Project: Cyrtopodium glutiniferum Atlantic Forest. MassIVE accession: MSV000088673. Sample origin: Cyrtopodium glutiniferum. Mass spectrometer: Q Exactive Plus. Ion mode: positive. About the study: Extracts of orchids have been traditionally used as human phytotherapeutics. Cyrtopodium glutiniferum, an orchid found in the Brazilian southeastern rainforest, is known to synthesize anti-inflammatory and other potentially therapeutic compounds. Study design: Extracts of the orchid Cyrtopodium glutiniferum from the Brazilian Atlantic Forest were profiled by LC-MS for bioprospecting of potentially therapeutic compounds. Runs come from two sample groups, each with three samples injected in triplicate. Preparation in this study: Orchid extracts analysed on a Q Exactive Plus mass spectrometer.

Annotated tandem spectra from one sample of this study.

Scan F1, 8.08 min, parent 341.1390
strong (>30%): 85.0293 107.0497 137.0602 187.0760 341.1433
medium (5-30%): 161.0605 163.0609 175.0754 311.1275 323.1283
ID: The ion is C20H21O5+. (p = 0.99).
Peak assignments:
- 341.1433 precursor
- 187.0760 C12H11O2+ loss of C8H10O3
- 175.0754 C11H11O2+ loss of C9H10O3
- 163.0609 C6H11O5+ loss of C14H10
- 161.0605 C10H9O2+ loss of C10H12O3
- 137.0602 C8H9O2+
- 107.0497 C7H7O+
- 85.0293 C4H5O2+

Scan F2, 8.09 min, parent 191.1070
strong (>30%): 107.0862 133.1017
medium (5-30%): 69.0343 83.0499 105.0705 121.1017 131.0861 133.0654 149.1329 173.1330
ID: The ion is C12H15O2+. (p = 1.00).
Peak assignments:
- 133.1017 C10H13+ loss of C2H2O2
- 133.0654 C9H9O+ loss of C3H6O
- 131.0861 C10H11+ loss of C2H4O2
- 121.1017 C9H13+ loss of C3H2O2
- 107.0862 C8H11+ loss of C4H4O2
- 105.0705 C8H9+ loss of C4H6O2
- 83.0499 C5H7O+ loss of C7H8O
- 69.0343 C4H5O+ loss of C8H10O

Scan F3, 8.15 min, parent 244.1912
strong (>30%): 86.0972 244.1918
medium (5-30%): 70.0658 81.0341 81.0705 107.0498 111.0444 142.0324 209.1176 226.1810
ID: The ion is C13H26NO3+. (p = 0.99).
Peak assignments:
- 244.1918 precursor
- 226.1810 C13H24NO2+ loss of H2O
- 111.0444 C6H7O2+ loss of C7H19NO
- 107.0498 C7H7O+ loss of C6H19NO2
- 86.0972 C5H12N+ loss of C8H14O3
- 81.0705 C6H9+ loss of C7H17NO3
- 81.0341 C5H5O+ loss of C8H21NO2
- 70.0658 C4H8N+ loss of C9H18O3

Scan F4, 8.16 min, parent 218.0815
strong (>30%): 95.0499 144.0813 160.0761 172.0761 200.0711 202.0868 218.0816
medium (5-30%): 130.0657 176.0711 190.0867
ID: The ion is C12H12NO3+. (p = 0.99).
Peak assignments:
- 218.0816 precursor
- 200.0711 C12H10NO2+ loss of H2O
- 190.0867 C11H12NO2+ loss of CO
- 176.0711 C10H10NO2+ loss of C2H2O
- 172.0761 C11H10NO+ loss of CH2O2
- 160.0761 C10H10NO+ loss of C2H2O2
- 144.0813 C10H10N+ loss of C2H2O3
- 130.0657 C9H8N+ loss of C3H4O3
- 95.0499 C6H7O+ loss of C6H5NO2

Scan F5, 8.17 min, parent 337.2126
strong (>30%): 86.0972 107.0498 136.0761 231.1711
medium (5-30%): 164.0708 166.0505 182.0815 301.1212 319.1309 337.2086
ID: Ion C18H29N2O4+, likely [M+H]+ of C18H28N2O4; structure open. Class: Carboxylic acids and derivatives. (p = 0.97).
Peak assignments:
- 231.1711 C11H23N2O3+ loss of C7H6O
- 182.0815 C9H12NO3+ loss of C9H17NO
- 166.0505 C8H8NO3+ loss of C10H21NO
- 164.0708 C9H10NO2+ loss of C9H19NO2
- 136.0761 C8H10NO+
- 107.0498 C7H7O+
- 86.0972 C5H12N+

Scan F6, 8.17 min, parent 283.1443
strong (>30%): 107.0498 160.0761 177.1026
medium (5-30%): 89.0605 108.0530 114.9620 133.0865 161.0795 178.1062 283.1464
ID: Ion C17H19N2O2+, likely [M+H]+ of C17H18N2O2; structure open. (p = 0.98).
Peak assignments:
- 283.1464 precursor
- 177.1026 C10H13N2O+ loss of C7H6O
- 160.0761 C10H10NO+ loss of C7H9NO
- 107.0498 C7H7O+ loss of C10H12N2O
Chance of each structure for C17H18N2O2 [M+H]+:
- Oc1ccc(CNCCc2c[nH]c3ccc(O)cc23)cc1 (in silico): 0.14
- something else: 0.86

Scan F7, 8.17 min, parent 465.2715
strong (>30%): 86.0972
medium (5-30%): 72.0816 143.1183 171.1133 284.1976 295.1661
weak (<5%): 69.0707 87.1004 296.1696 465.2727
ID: Ion C23H37N4O6+, likely [M+H]+ of C23H36N4O6; structure open. Class: Polypeptides. (p = 0.99).
Peak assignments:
- 465.2727 precursor
- 295.1661 C15H23N2O4+ loss of C8H14N2O2
- 284.1976 C14H26N3O3+ loss of C9H11NO3
- 171.1133 C8H15N2O2+
- 143.1183 C7H15N2O+
- 86.0972 C5H12N+
- 72.0816 C4H10N+
- 69.0707 C5H9+

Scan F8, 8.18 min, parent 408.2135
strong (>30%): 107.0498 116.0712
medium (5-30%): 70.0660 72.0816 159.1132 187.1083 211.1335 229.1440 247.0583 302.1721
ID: Ion C20H30N3O6+, likely [M+H]+ of C20H29N3O6; structure open. Class: Carboxylic acids and derivatives. (p = 0.93).
Peak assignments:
- 302.1721 C13H24N3O5+ loss of C7H6O
- 229.1440 C12H21O4+ loss of C8H9N3O2
- 211.1335 C12H19O3+ loss of C8H11N3O3
- 187.1083 C8H15N2O3+
- 159.1132 C7H15N2O2+
- 116.0712 C5H10NO2+
- 107.0498 C7H7O+
- 72.0816 C4H10N+
- 70.0660 C4H8N+

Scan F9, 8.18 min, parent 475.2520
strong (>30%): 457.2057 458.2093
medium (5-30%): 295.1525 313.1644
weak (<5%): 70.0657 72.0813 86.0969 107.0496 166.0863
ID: No confident match or formula.

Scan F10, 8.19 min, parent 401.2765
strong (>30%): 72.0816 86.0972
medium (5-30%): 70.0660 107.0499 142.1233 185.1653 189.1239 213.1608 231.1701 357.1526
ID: Ion C19H37N4O5+, likely [M+H]+ of C19H36N4O5; structure open. Class: Polypeptides. (p = 0.93).
Peak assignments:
- 213.1608 C11H21N2O2+ loss of C8H16N2O3
- 189.1239 C8H17N2O3+
- 185.1653 C10H21N2O+
- 142.1233 C8H16NO+
- 107.0499 C7H7O+
- 86.0972 C5H12N+
- 72.0816 C4H10N+
- 70.0660 C4H8N+

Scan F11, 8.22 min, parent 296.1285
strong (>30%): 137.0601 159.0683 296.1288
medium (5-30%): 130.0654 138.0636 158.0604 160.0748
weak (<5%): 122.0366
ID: Ion C18H18NO3+, likely [M+H]+ of C18H17NO3; structure open. (p = 0.99).
Peak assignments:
- 296.1288 precursor
- 159.0683 C10H9NO+•
- 158.0604 C10H8NO+ loss of C8H10O2
- 137.0601 C8H9O2+ loss of C10H9NO
- 130.0654 C9H8N+ loss of C9H10O3

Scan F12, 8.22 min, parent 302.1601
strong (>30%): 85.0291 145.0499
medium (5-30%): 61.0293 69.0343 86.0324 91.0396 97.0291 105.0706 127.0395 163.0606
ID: C14H20O6, seen as [M+NH4]+. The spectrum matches Phenylethyl 2-Glucoside, OCC1OC(OCCc2ccccc2)C(O)C(O)C1O (MSI level 2). Regioisomers cannot be ruled out by MS2. (Organic oxygen compounds / Organooxygen compounds).
Peak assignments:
- 163.0606 C6H11O5+ loss of C8H13NO
- 145.0499 C6H9O4+ loss of C8H15NO2
- 127.0395 C6H7O3+ loss of C8H17NO3
- 105.0706 C8H9+ loss of C6H15NO6
- 97.0291 C5H5O2+
- 91.0396 C3H7O3+
- 85.0291 C4H5O2+
- 69.0343 C4H5O+
- 61.0293 C2H5O2+

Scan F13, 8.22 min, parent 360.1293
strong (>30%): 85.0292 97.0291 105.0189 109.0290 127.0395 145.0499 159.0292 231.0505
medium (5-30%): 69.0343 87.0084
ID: The ion is C15H22NO9+. (p = 1.00).
Peak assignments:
- 231.0505 C9H11O7+ loss of C6H11NO2
- 159.0292 C6H7O5+
- 145.0499 C6H9O4+
- 127.0395 C6H7O3+
- 109.0290 C6H5O2+
- 105.0189 C3H5O4+
- 97.0291 C5H5O2+
- 87.0084 C3H3O3+
- 85.0292 C4H5O2+
- 69.0343 C4H5O+

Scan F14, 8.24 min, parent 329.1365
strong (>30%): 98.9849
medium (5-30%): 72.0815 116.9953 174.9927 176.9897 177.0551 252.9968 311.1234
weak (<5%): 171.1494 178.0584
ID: Unknown.

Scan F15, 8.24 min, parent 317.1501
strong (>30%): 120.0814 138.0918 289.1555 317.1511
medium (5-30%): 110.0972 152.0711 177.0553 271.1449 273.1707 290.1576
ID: The ion is C17H21N2O4+. (p = 0.96).
Peak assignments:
- 317.1511 precursor
- 289.1555 C16H21N2O3+ loss of CO
- 271.1449 C16H19N2O2+ loss of CH2O2
- 177.0553 C10H9O3+ loss of C7H12N2O
- 152.0711 C8H10NO2+ loss of C9H11NO2
- 138.0918 C8H12NO+ loss of C9H9NO3
- 120.0814 C8H10N+ loss of C9H11NO4
- 110.0972 C7H12N+

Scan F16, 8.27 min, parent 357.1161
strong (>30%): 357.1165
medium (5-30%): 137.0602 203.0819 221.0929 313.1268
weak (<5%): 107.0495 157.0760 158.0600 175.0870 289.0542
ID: Ion C14H22NaO9+, likely [M+Na]+ of C14H22O9; structure open. Another ion of the same compound would help confirm this. (p = 0.92).
Peak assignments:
- 357.1165 precursor
- 313.1268 C13H22NaO7+ loss of CO2
- 289.0542 C9H14NaO9+ loss of C5H8
- 137.0602 C8H9O2+
- 107.0495 C7H7O+

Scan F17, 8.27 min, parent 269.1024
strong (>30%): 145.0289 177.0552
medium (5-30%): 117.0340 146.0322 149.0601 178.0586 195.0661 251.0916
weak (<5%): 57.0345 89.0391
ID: Ion C13H17O6+, likely [M+H]+ of C13H16O6; structure open. Class: Cinnamic acids and derivatives. (p = 0.96).
Peak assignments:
- 195.0661 C10H11O4+ loss of C3H6O2
- 177.0552 C10H9O3+ loss of C3H8O3
- 149.0601 C9H9O2+ loss of C4H8O4
- 145.0289 C9H5O2+ loss of C4H12O4
- 117.0340 C8H5O+ loss of C5H12O5
- 57.0345 C3H5O+
Chance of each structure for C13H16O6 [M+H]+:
- COc1cc(C=CC(=O)O)ccc1OCC(O)CO: 0.14
- something else: 0.86

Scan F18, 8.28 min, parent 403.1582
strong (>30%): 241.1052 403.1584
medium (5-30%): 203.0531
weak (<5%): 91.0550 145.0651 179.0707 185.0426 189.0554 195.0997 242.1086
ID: Ion C16H28NaO10+, likely [M+Na]+ of C16H28O10; structure open. (p = 0.99).
Peak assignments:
- 403.1584 precursor
- 241.1052 C10H18NaO5+ loss of C6H10O5
- 203.0531 C6H12NaO6+
- 195.0997 C9H16NaO3+
- 189.0554 C11H9O3+
- 185.0426 C6H10NaO5+
- 179.0707 C10H11O3+
- 145.0651 C10H9O+
- 91.0550 C7H7+

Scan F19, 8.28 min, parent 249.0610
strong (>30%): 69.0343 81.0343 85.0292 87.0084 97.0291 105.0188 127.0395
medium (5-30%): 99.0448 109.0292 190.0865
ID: The ion is C9H13O8+. (p = 1.00).
Peak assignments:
- 127.0395 C6H7O3+ loss of C3H6O5
- 109.0292 C6H5O2+ loss of C3H8O6
- 105.0188 C3H5O4+ loss of C6H8O4
- 99.0448 C5H7O2+ loss of C4H6O6
- 97.0291 C5H5O2+ loss of C4H8O6
- 87.0084 C3H3O3+ loss of C6H10O5
- 85.0292 C4H5O2+ loss of C5H8O6
- 81.0343 C5H5O+ loss of C4H8O7
- 69.0343 C4H5O+ loss of C5H8O7
Chance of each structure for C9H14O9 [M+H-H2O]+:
- O=C(O)CC(=O)OCC1OC(O)C(O)C(O)C1O: 0.32
- O=CC(O)C(O)C(O)C(O)COC(=O)CC(=O)O: 0.04
- something else: 0.64

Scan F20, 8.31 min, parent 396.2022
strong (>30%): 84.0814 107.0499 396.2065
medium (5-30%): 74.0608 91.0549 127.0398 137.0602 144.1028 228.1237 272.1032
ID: Not annotated.

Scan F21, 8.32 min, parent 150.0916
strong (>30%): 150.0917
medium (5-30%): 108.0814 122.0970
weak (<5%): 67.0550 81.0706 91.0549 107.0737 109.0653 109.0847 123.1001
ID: The ion is C9H12NO+. (p = 1.00).
Peak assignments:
- 150.0917 precursor
- 122.0970 C8H12N+ loss of CO
- 109.0653 C7H9O+ loss of C2H3N
- 108.0814 C7H10N+ loss of C2H2O
- 91.0549 C7H7+ loss of C2H5NO
- 81.0706 C6H9+ loss of C3H3NO
- 67.0550 C5H7+ loss of C4H5NO

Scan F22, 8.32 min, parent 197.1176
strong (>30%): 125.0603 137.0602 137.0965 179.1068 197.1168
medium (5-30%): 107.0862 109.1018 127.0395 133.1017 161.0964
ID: The ion is C11H17O3+. (p = 1.00).
Peak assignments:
- 197.1168 precursor
- 179.1068 C11H15O2+ loss of H2O
- 161.0964 C11H13O+ loss of 2 H2O
- 137.0965 C9H13O+ loss of C2H4O2
- 137.0602 C8H9O2+ loss of C3H8O
- 133.1017 C10H13+ loss of CH2O2 + H2O
- 127.0395 C6H7O3+ loss of C5H10
- 125.0603 C7H9O2+ loss of C4H8O
- 109.1018 C8H13+ loss of C3H4O3
- 107.0862 C8H11+ loss of C3H6O3

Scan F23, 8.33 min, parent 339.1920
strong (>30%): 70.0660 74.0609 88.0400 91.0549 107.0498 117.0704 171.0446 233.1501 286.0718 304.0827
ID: Ion C17H27N2O5+, likely [M+H]+ of C17H26N2O5; structure open. Class: Carboxylic acids and derivatives. (p = 0.92).
Peak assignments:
- 233.1501 C10H21N2O4+ loss of C7H6O
- 171.0446 C11H7O2+ loss of C6H20N2O3
- 117.0704 C9H9+
- 107.0498 C7H7O+
- 91.0549 C7H7+
- 88.0400 C3H6NO2+
- 74.0609 C3H8NO+
- 70.0660 C4H8N+

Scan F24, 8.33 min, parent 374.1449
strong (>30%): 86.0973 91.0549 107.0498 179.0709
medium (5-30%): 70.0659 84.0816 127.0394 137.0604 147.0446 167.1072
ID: The ion is C16H24NO9+. (p = 0.99).
Peak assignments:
- 179.0709 C10H11O3+ loss of C6H13NO6
- 167.1072 C10H15O2+
- 147.0446 C9H7O2+
- 137.0604 C8H9O2+
- 127.0394 C6H7O3+
- 107.0498 C7H7O+
- 91.0549 C7H7+

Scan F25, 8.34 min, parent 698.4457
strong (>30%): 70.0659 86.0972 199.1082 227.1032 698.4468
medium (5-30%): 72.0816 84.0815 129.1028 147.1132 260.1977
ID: Ion C33H60N7O9+, likely [M+H]+ of C33H59N7O9; structure open. (p = 0.99).
Peak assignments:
- 698.4468 precursor
- 260.1977 C12H26N3O3+
- 227.1032 C10H15N2O4+
- 199.1082 C9H15N2O3+
- 147.1132 C6H15N2O2+
- 129.1028 C6H13N2O+
- 86.0972 C5H12N+
- 84.0815 C5H10N+
- 72.0816 C4H10N+
- 70.0659 C4H8N+

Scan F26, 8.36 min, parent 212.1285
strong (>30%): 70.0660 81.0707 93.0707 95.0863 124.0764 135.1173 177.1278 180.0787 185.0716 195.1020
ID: The ion is C11H18NO3+. (p = 1.00).
Peak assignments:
- 195.1020 C11H15O3+ loss of NH3
- 180.0787 C10H12O3+•
- 135.1173 C10H15+ loss of CH3NO3
- 95.0863 C7H11+ loss of C4H7NO3
- 93.0707 C7H9+ loss of C4H9NO3
- 81.0707 C6H9+ loss of C5H9NO3

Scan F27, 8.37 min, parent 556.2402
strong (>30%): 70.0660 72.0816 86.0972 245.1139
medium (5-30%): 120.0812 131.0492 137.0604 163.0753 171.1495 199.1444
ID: The ion is C26H38NO12+. (p = 1.00).
Peak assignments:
- 163.0753 C10H11O2+
- 137.0604 C8H9O2+
- 131.0492 C9H7O+

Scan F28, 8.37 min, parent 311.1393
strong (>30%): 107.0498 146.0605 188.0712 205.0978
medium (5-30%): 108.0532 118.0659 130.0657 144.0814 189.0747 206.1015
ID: C18H18N2O3, [M+H]+, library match (level 2). SMILES O=C(O)C(Cc1c[nH]c2ccccc12)NCc1ccccc1O A positional isomer or stereoisomer could give the same spectrum.
Peak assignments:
- 205.0978 C11H13N2O2+ from *NC(Cc1c[nH]c2ccccc12)C(=O)O
- 188.0712 C11H10NO2+ from *C(Cc1c[nH]c2ccccc12)C(=O)O
- 146.0605 C9H8NO+ loss of C9H11NO2
- 144.0814 C10H10N+ loss of C8H9NO3
- 130.0657 C9H8N+ indolylmethyl (quinolinium)
- 118.0659 C8H8N+ from *c1c[nH]c2ccccc12
- 107.0498 C7H7O+ from *Cc1ccccc1O

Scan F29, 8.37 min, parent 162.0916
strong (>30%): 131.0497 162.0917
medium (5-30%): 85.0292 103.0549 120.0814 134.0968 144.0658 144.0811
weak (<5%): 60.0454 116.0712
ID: The ion is C10H12NO+. (p = 0.99).
Peak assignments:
- 162.0917 precursor
- 144.0811 C10H10N+ loss of H2O
- 134.0968 C9H12N+ loss of CO
- 131.0497 C9H7O+ loss of CH5N
- 120.0814 C8H10N+ loss of C2H2O
- 103.0549 C8H7+ loss of C2H5NO
- 60.0454 C2H6NO+ loss of C8H6

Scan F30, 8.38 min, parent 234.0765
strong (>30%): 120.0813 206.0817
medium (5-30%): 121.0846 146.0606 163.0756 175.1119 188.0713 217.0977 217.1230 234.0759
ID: The ion is C12H12NO4+. (p = 0.99).
Peak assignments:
- 234.0759 precursor
- 206.0817 C11H12NO3+ loss of CO
- 188.0713 C11H10NO2+ loss of CH2O2
- 163.0756 C10H11O2+ loss of C2HNO2
- 146.0606 C9H8NO+ loss of C3H4O3
- 120.0813 C8H10N+ loss of C4H2O4

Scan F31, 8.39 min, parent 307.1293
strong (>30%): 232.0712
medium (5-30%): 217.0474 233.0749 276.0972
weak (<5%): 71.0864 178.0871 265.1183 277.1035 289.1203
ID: No confident match or formula.

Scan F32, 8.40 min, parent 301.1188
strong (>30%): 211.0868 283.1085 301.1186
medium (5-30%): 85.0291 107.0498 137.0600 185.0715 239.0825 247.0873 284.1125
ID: Ion C16H17N2O4+, likely [M+H]+ of C16H16N2O4; structure open. Class: Harmala alkaloids. (p = 0.95).
Peak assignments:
- 301.1186 precursor
- 283.1085 C16H15N2O3+ loss of H2O
- 247.0873 C16H11N2O+ loss of 3 H2O
- 239.0825 C14H11N2O2+ loss of C2H6O2
- 211.0868 C13H11N2O+ loss of C3H6O3
- 185.0715 C11H9N2O+ loss of C5H8O3
- 137.0600 C8H9O2+ loss of C8H8N2O2
- 107.0498 C7H7O+ loss of C9H10N2O3
- 85.0291 C4H5O2+
Chance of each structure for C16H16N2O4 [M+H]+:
- 3,4,5-trihydroxy-1-(9H-pyrido[3,4-b]indol-1-yl)pentan-1-one, O=C(CC(O)C(O)CO)c1nccc2c1[nH]c1ccccc12: 0.58
- 3,4,5-trihydroxy-2-(9H-pyrido[3,4-b]indol-1-yl)pentanal, O=CC(c1nccc2c1[nH]c1ccccc12)C(O)C(O)CO: 0.03
- something else: 0.39

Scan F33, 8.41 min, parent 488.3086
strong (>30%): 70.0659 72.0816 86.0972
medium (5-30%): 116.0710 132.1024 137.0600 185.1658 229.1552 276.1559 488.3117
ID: Ion C22H42N5O7+, likely [M+H]+ of C22H41N5O7; structure open. Class: Polypeptides. (p = 0.92).
Peak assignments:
- 488.3117 precursor
- 229.1552 C11H21N2O3+
- 185.1658 C10H21N2O+
- 137.0600 C8H9O2+
- 132.1024 C6H14NO2+
- 116.0710 C5H10NO2+
- 86.0972 C5H12N+
- 72.0816 C4H10N+
- 70.0659 C4H8N+

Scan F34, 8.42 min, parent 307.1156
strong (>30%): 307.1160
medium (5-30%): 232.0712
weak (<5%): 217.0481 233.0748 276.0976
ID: Ion C14H20NaO6+, likely [M+Na]+ of C14H20O6; structure open. Class: Cinnamyl alcohols. (p = 0.97).
Peak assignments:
- 307.1160 precursor
- 232.0712 C11H13NaO4+•
- 217.0481 C10H10NaO4+ loss of C4H10O2
Chance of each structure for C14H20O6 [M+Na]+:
- COc1cc(C=CCO)cc(OC)c1OC(CO)CO: 0.48
- something else: 0.52

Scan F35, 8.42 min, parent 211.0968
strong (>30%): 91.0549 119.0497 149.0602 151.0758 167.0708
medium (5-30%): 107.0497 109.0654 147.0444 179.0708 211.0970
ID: The ion is C11H15O4+. (p = 1.00).
Peak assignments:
- 211.0970 precursor
- 179.0708 C10H11O3+ loss of CH4O
- 167.0708 C9H11O3+ loss of C2H4O
- 151.0758 C9H11O2+ loss of C2H4O2
- 149.0602 C9H9O2+ loss of C2H6O2
- 147.0444 C9H7O2+ loss of C2H8O2
- 119.0497 C8H7O+ loss of C3H8O3
- 109.0654 C7H9O+ loss of C4H6O3
- 107.0497 C7H7O+ loss of C4H8O3
- 91.0549 C7H7+ loss of C4H8O4

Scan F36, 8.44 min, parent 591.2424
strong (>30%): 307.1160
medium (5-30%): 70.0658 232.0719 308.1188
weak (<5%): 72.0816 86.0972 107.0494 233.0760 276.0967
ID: Ion C28H40NaO12+, likely [2M+Na]+ of C14H20O6; structure open. Another ion of the same compound would help confirm this. (p = 0.92).
Peak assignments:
- 307.1160 C14H20NaO6+
- 232.0719 C11H13NaO4+•

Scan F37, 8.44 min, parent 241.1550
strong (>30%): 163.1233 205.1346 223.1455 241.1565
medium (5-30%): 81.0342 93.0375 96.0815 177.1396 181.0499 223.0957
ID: Ion C12H21N2O3+, likely [M+H]+ of C12H20N2O3; structure open. Class: Diazines. (p = 0.96).
Peak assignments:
- 241.1565 precursor
- 223.1455 C12H19N2O2+ loss of H2O
- 205.1346 C12H17N2O+ loss of 2 H2O
- 177.1396 C11H17N2+ loss of CH2O2 + H2O
- 163.1233 C10H15N2+ loss of C2H6O3
- 96.0815 C6H10N+ loss of C6H11NO3
- 81.0342 C5H5O+ loss of C7H16N2O2
Chance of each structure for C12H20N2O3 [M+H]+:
- 4-(5-butylpyrazin-2-yl)butane-1,2,3-triol, CCCCc1cnc(CC(O)C(O)CO)cn1: 0.21
- 4-(6-butylpyrazin-2-yl)butane-1,2,3-triol, CCCCc1cncc(CC(O)C(O)CO)n1: 0.11
- something else: 0.68

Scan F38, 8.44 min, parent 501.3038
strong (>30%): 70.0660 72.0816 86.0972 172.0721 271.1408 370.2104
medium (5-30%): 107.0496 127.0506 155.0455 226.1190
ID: Ion C22H41N6O7+, likely [M+H]+ of C22H40N6O7; structure open. Class: Carboxylic acids and derivatives. (p = 0.99).
Peak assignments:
- 370.2104 C16H28N5O5+ loss of C6H13NO2
- 271.1408 C11H19N4O4+
- 226.1190 C10H16N3O3+
- 172.0721 C6H10N3O3+
- 155.0455 C6H7N2O3+
- 127.0506 C5H7N2O2+
- 107.0496 C7H7O+
- 86.0972 C5H12N+
- 72.0816 C4H10N+
- 70.0660 C4H8N+
Chance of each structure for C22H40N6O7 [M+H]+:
- CC(C)CC(NC(=O)C(NC(=O)C(NC(=O)C(CC(N)=O)NC(=O)CN)C(C)C)C(C)C)C(=O)O (in silico): 0.08
- CCC(C)C(NC(=O)C(NC(=O)C(NC(=O)C(CC(N)=O)NC(=O)CN)C(C)C)C(C)C)C(=O)O (in silico): 0.04
- something else: 0.88
